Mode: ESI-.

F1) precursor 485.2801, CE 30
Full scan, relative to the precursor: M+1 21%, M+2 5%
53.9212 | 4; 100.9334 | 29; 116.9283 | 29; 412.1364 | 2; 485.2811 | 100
No annotation. Retention 6.0 min.

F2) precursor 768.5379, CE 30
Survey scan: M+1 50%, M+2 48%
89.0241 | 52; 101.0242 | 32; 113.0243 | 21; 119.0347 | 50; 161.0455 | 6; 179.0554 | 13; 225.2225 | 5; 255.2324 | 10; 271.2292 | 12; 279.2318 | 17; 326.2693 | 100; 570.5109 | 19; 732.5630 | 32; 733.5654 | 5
Ion C40H79ClNO10-, likely [M+Cl]- of C40H79NO10; structure open. Confidence 0.92. Retention 6.7 min.
Peak formulas, by exact mass: 89.0241 C3H5O3-; 101.0242 C4H5O3-; 113.0243 C5H5O3-; 119.0347 C4H7O4-; 161.0455 C6H9O5-; 179.0554 C6H11O6-; 225.2225 C15H29O-; 255.2324 C16H31O2-; 271.2292 C19H29N-•; 279.2318 C18H31O2-; 326.2693 C19H36NO3-; 732.5630 C40H78NO10- (HCl lost)

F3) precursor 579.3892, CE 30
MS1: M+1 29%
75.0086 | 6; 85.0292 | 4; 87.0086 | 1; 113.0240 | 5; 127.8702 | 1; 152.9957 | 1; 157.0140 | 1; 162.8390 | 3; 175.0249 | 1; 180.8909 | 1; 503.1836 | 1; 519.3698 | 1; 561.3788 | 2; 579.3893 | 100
Ion formula C33H55O8-; adduct and structure open. Likely class: Steroids and steroid derivatives. Confidence 0.99. Retention 6.6 min.
Peak formulas, by exact mass: 75.0086 C2H3O3-; 85.0292 C4H5O2-; 87.0086 C3H3O3-; 113.0240 C5H5O3-; 157.0140 C6H5O5-; 175.0249 C6H7O6-; 561.3788 C33H53O7- (H2O lost); 579.3893 precursor

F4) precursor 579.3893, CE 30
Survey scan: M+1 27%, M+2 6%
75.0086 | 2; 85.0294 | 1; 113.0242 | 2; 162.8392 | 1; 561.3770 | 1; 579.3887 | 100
Ion C33H55O8-, likely [M-H]- of C33H56O8; structure open. Likely class: Steroids and steroid derivatives. Confidence 0.95. Retention 6.0 min.
Peak formulas, by exact mass: 75.0086 C2H3O3-; 85.0294 C4H5O2-; 113.0242 C5H5O3-; 561.3770 C33H53O7- (H2O lost); 579.3887 precursor

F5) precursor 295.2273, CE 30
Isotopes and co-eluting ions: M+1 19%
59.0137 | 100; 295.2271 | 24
Ion formula C18H31O3-; adduct and structure open. Confidence 0.98. Retention 6.1 min.
Peak formulas, by exact mass: 59.0137 C2H3O2-; 295.2271 precursor
Chance of each structure for C18H32O3 [M-H]-: CC(=O)OCCC1C(C)(O)CCC2C(C)(C)CCCC21C 10%; none of these 90%

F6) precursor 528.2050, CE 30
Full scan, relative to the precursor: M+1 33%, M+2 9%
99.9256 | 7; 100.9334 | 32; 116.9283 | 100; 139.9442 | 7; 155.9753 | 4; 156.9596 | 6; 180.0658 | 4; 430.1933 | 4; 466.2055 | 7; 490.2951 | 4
No annotation. Retention 6.0 min.

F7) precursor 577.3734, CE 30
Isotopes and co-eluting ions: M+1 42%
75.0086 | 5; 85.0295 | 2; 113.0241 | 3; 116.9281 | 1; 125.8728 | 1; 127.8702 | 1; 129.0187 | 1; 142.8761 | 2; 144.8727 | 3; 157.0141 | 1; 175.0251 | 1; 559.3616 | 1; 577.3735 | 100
Ion C33H53O8-, likely [M-H]- of C33H54O8; structure open. Likely class: Steroids and steroid derivatives. Confidence 0.92. Retention 5.9 min.
Peak formulas, by exact mass: 75.0086 C2H3O3-; 85.0295 C4H5O2-; 113.0241 C5H5O3-; 129.0187 C5H5O4-; 157.0141 C6H5O5-; 175.0251 C6H7O6-; 559.3616 C33H51O7- (H2O lost); 577.3735 precursor
Chance of each structure for C33H54O8 [M-H]-: CC(C)CC(=O)CC(C)C1CCC2C3CCC4CC(OC5OC(C(=O)O)C(O)C(O)C5O)CCC4(C)C3CCC12C 5%; CC(CCCC(C)(C)O)C1CCC2C3CC=C4CC(OC5OC(C(=O)O)C(O)C(O)C5O)CCC4(C)C3CCC12C (in silico) 5%; none of these 90%

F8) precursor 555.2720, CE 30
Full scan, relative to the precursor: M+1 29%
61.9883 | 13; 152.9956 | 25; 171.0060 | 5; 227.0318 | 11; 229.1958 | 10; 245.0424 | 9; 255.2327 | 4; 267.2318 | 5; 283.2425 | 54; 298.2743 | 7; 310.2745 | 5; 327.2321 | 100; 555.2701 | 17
Fragments are those of a lysophosphatidylglycerol. Mass fits LPG 22:6, C28H45O9P, as [M-H]-. Double-bond position and branching are not determined. Retention 6.8 min.
Peak formulas, by exact mass: 152.9956 C3H6O5P-; 171.0060 C3H8O6P-; 227.0318 C6H12O7P-; 229.1958 C17H25-; 245.0424 C6H14O8P-; 255.2327 C16H31O2-; 267.2318 C17H31O2-; 283.2425 C21H31-; 327.2321 C22H31O2-; 555.2701 precursor

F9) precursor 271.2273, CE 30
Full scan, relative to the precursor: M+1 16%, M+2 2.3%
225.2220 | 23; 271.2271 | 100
Ion formula C16H31O3-; adduct and structure open. Likely class: Fatty Acyls. Confidence 1.00. Retention 6.5 min.
Peak formulas, by exact mass: 225.2220 C15H29O- (CH2O2 lost); 271.2271 precursor

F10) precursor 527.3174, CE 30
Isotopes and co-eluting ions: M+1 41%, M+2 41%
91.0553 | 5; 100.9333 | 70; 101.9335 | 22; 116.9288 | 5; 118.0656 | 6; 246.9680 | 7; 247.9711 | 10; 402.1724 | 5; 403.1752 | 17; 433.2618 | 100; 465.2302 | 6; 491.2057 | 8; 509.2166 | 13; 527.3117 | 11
Not annotated. Retention 6.7 min.

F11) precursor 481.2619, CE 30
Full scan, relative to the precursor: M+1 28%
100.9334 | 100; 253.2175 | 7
No annotation. Retention 7.2 min.

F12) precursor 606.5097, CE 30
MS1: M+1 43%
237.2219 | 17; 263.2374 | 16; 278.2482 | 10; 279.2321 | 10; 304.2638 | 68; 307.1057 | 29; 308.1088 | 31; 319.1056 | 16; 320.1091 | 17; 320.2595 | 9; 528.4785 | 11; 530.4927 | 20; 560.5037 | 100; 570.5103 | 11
Ion formula C37H68NO5-; adduct and structure open. Confidence 0.99. Retention 7.3 min.
Peak formulas, by exact mass: 237.2219 C16H29O-; 263.2374 C18H31O-; 278.2482 C18H32NO-; 279.2321 C18H31O2-; 304.2638 C20H34NO-; 320.2595 C20H34NO2-; 528.4785 C35H62NO2- (C2H6O3 lost); 530.4927 C35H64NO2- (C2H4O3 lost); 560.5037 C36H66NO3- (CH2O2 lost)

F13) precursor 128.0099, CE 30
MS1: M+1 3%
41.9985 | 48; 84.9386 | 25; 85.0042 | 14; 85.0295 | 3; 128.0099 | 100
Ion formula C3H2N3O3-; adduct and structure open. Confidence 1.00. Retention 6.3 min.
Peak formulas, by exact mass: 41.9985 CNO- (C2H2N2O2 lost); 85.0042 C2HN2O2- (HNCO lost); 128.0099 precursor

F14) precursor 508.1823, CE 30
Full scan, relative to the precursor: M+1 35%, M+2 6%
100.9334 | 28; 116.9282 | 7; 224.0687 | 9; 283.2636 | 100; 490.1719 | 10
Not annotated. Retention 6.2 min.

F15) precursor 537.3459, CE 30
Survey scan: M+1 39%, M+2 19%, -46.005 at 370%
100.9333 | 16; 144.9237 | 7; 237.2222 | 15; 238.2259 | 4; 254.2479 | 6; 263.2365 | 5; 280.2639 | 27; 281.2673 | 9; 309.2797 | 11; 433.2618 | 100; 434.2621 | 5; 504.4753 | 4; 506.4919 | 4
Unknown. Retention 7.2 min.

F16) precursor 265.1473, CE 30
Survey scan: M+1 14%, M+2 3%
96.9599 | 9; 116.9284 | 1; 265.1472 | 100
[M-H]- of C12H26O4S: Dodecyl sulfate, CCCCCCCCCCCCOS(=O)(=O)O, or an isomer much like it. Likely class: Organic sulfuric acids and derivatives. Confidence 0.91. Retention 6.8 min.
Peak formulas, by exact mass: 96.9599 HO4S- (C12H24 lost); 265.1472 precursor
Chance of each structure for C12H26O4S [M-H]-: Dodecyl sulfate, CCCCCCCCCCCCOS(=O)(=O)O 91%; none of these 9%

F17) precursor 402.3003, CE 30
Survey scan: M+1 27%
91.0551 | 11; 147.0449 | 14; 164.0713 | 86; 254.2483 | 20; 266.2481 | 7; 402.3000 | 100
[M-H]- of C25H41NO3: Phe-C16:0, CCCCCCCCCCCCCCCC(=O)NC(Cc1ccccc1)C(=O)O, or an isomer much like it. Likely class: Carboxylic acids and derivatives. Confidence 0.95. Retention 7.0 min.
Peak formulas, by exact mass: 91.0551 C7H7-; 147.0449 C9H7O2-; 164.0713 C9H10NO2-; 254.2483 C16H32NO- (C9H8O2 lost); 266.2481 C17H32NO- (C8H8O2 lost); 402.3000 precursor
Chance of each structure for C25H41NO3 [M-H]-: Phe-C16:0, CCCCCCCCCCCCCCCC(=O)NC(Cc1ccccc1)C(=O)O 95%; none of these 5%

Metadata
Source: Mus musculus
Instrument: Thermo Orbitrap Exploris 120
Sample: treatment: saline control (gavage); material: ileal contents; extract: 80% methanol-water; dose: 0 mg/kg; time: 8 weeks; strain: C57BL/6J
Project: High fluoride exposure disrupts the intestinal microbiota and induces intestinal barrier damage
